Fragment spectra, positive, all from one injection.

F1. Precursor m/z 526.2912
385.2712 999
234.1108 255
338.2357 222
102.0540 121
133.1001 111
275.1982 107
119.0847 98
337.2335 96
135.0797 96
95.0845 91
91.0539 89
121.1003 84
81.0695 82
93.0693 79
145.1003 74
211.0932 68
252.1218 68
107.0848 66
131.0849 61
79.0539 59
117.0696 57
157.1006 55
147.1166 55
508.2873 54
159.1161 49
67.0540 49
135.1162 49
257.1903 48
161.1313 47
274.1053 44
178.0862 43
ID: LPE 22:6, C27H44NO7P, [M+H]+; lysophosphatidylethanolamine by its class-specific fragments. tR 8.9 min.
Peaks:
  m/z 385.2712 C25H37O3+
  m/z 275.1982 C18H27O2+
  m/z 274.1053 C15H16NO4+
  m/z 252.1218 C13H18NO4+
  m/z 234.1108 C13H16NO3+
  m/z 161.1313 C12H17+
  m/z 159.1161 C12H15+
  m/z 157.1006 C12H13+
  m/z 147.1166 C11H15+
  m/z 145.1003 C11H13+
  m/z 135.1162 C10H15+
  m/z 135.0797 C9H11O+
  m/z 133.1001 C10H13+
  m/z 131.0849 C10H11+
  m/z 121.1003 C9H13+
  m/z 119.0847 C9H11+
  m/z 117.0696 C9H9+
  m/z 107.0848 C8H11+
  m/z 102.0540 C4H8NO2+
  m/z 95.0845 C7H11+
  m/z 93.0693 C7H9+
  m/z 91.0539 C7H7+
  m/z 81.0695 C6H9+
  m/z 79.0539 C6H7+
  m/z 67.0540 C5H7+

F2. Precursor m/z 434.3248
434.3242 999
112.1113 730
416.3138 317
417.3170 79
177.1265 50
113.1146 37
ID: Composition C26H44NO4+; not identified further. Class: Steroids and steroid derivatives. Estimated probability 1.00. tR 9.0 min.
Peaks:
  m/z 434.3242 C26H44NO4+ precursor
  m/z 416.3138 C26H42NO3+ (H2O lost)
  m/z 177.1265 C12H17O+
  m/z 112.1113 C7H14N+

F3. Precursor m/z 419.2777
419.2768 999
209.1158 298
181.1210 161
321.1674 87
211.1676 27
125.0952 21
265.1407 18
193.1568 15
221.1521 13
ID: Composition C25H39O5+; not identified further. Class: Prenol lipids. Estimated probability 1.00. tR 9.1 min.
Peaks:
  m/z 419.2768 C25H39O5+ precursor
  m/z 321.1674 C18H25O5+ (C7H14 lost)
  m/z 265.1407 C15H21O4+
  m/z 221.1521 C14H21O2+
  m/z 211.1676 C13H23O2+
  m/z 209.1158 C12H17O3+
  m/z 193.1568 C13H21O+
  m/z 181.1210 C11H17O2+
  m/z 125.0952 C8H13O+

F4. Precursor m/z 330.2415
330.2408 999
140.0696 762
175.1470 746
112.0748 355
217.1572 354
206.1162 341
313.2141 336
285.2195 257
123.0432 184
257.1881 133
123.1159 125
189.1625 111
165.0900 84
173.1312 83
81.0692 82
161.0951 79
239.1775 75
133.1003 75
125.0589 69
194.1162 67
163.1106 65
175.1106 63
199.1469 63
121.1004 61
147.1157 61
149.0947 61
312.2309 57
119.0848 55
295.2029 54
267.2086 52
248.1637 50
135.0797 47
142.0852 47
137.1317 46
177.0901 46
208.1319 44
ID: Composition C21H32NO2+; not identified further. Estimated probability 0.99. tR 9.1 min.
Peaks:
  m/z 330.2408 C21H32NO2+ precursor
  m/z 313.2141 C21H29O2+ (NH3 lost)
  m/z 295.2029 C21H27O+ (H2O + NH3 lost)
  m/z 285.2195 C20H29O+ (CH3NO lost)
  m/z 267.2086 C20H27+ (CH5NO2 lost)
  m/z 257.1881 C18H25O+ (C3H7NO lost)
  m/z 248.1637 C15H22NO2+ (C6H10 lost)
  m/z 239.1775 C18H23+ (C3H9NO2 lost)
  m/z 217.1572 C15H21O+
  m/z 208.1319 C12H18NO2+
  m/z 206.1162 C12H16NO2+
  m/z 199.1469 C15H19+
  m/z 194.1162 C11H16NO2+
  m/z 189.1625 C14H21+
  m/z 177.0901 C11H13O2+
  m/z 175.1470 C13H19+
  m/z 175.1106 C12H15O+
  m/z 173.1312 C13H17+
  m/z 165.0900 C10H13O2+
  m/z 163.1106 C11H15O+
  m/z 161.0951 C11H13O+
  m/z 149.0947 C10H13O+
  m/z 147.1157 C11H15+
  m/z 142.0852 C7H12NO2+
  m/z 140.0696 C7H10NO2+
  m/z 137.1317 C10H17+
  m/z 135.0797 C9H11O+
  m/z 133.1003 C10H13+
  m/z 125.0589 C7H9O2+
  m/z 123.1159 C9H15+
  m/z 123.0432 C7H7O2+
  m/z 121.1004 C9H13+
  m/z 119.0848 C9H11+
  m/z 112.0748 C6H10NO+
  m/z 81.0692 C6H9+

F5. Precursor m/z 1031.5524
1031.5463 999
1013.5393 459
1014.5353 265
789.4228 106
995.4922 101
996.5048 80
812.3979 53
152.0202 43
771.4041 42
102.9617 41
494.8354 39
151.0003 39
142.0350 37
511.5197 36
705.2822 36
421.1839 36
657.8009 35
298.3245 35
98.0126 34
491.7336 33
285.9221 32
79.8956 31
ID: Not annotated. tR 9.1 min.

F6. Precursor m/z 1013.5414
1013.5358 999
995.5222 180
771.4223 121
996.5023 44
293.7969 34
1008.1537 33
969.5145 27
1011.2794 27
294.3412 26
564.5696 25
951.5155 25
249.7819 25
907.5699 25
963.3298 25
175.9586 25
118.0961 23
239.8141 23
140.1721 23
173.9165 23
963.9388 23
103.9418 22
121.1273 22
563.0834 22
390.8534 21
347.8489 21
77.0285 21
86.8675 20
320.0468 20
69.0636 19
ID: No annotation. tR 9.1 min.

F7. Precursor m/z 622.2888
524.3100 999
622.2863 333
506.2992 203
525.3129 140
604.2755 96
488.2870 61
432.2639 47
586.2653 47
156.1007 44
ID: No annotation. tR 9.3 min.

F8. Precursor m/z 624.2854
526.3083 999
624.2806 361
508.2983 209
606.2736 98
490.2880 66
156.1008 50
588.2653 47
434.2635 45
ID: Level 4: C36H44ClFNO5+. tR 9.3 min.
Peaks:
  m/z 624.2806 C36H44ClFNO5+ precursor
  m/z 606.2736 C36H42ClFNO4+ (H2O lost)
  m/z 526.3083 C35H41FNO2+ (CH3ClO3 lost)
  m/z 508.2983 C35H39FNO+
  m/z 490.2880 C35H37FN+
  m/z 156.1008 C8H14NO2+

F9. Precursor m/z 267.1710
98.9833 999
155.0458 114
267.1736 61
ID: C12H27O4P, seen as [M+H]+; assigned to Tributyl phosphate, CCCCOP(=O)(OCCCC)OCCCC. Class: Organic phosphoric acids and derivatives. Estimated probability 0.91. tR 9.3 min.
Peaks:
  m/z 155.0458 C4H12O4P+
  m/z 98.9833 H4O4P+
Ranked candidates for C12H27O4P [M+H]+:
  Tributyl phosphate, CCCCOP(=O)(OCCCC)OCCCC: 0.91
  other: 0.09

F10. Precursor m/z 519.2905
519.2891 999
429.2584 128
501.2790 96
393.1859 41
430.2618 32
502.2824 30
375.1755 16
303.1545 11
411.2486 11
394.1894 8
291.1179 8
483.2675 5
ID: Likely formula C27H44O8 ([M+Na]+, ion C27H44NaO8+). Estimated probability 0.99. tR 9.4 min.
Peaks:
  m/z 519.2891 C27H44NaO8+ precursor
  m/z 501.2790 C27H42NaO7+ (H2O lost)
  m/z 429.2584 C24H38NaO5+ (C3H6O3 lost)
  m/z 411.2486 C24H36NaO4+
  m/z 393.1859 C19H30NaO7+
  m/z 375.1755 C19H28NaO6+
  m/z 303.1545 C16H24NaO4+
  m/z 291.1179 C14H20NaO5+

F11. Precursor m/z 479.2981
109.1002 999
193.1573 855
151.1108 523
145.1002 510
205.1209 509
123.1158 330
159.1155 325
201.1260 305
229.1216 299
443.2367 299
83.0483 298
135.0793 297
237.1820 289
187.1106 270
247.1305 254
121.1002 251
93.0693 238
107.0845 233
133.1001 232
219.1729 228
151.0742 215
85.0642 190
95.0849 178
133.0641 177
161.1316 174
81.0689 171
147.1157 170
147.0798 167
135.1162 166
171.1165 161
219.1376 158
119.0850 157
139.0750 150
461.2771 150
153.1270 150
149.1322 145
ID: Composition C27H43O7+; not identified further. Estimated probability 1.00. tR 9.4 min.
Peaks:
  m/z 247.1305 C15H19O3+
  m/z 229.1216 C15H17O2+
  m/z 219.1729 C15H23O+
  m/z 205.1209 C13H17O2+
  m/z 201.1260 C14H17O+
  m/z 193.1573 C13H21O+
  m/z 187.1106 C13H15O+
  m/z 171.1165 C13H15+
  m/z 161.1316 C12H17+
  m/z 159.1155 C12H15+
  m/z 153.1270 C10H17O+
  m/z 151.1108 C10H15O+
  m/z 151.0742 C9H11O2+
  m/z 149.1322 C11H17+
  m/z 147.1157 C11H15+
  m/z 147.0798 C10H11O+
  m/z 145.1002 C11H13+
  m/z 139.0750 C8H11O2+
  m/z 135.1162 C10H15+
  m/z 135.0793 C9H11O+
  m/z 133.1001 C10H13+
  m/z 133.0641 C9H9O+
  m/z 123.1158 C9H15+
  m/z 121.1002 C9H13+
  m/z 119.0850 C9H11+
  m/z 109.1002 C8H13+
  m/z 107.0845 C8H11+
  m/z 95.0849 C7H11+
  m/z 93.0693 C7H9+
  m/z 85.0642 C5H9O+
  m/z 83.0483 C5H7O+
  m/z 81.0689 C6H9+

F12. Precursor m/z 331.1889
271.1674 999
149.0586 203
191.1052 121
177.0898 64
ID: Composition C20H27O4+; not identified further. Estimated probability 1.00. tR 9.5 min.
Peaks:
  m/z 271.1674 C18H23O2+ (C2H4O2 lost)
  m/z 191.1052 C12H15O2+
  m/z 177.0898 C11H13O2+
  m/z 149.0586 C9H9O2+

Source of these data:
Source given for the study: environmental samples
MS platform: LTQ Orbitrap Elite
Material: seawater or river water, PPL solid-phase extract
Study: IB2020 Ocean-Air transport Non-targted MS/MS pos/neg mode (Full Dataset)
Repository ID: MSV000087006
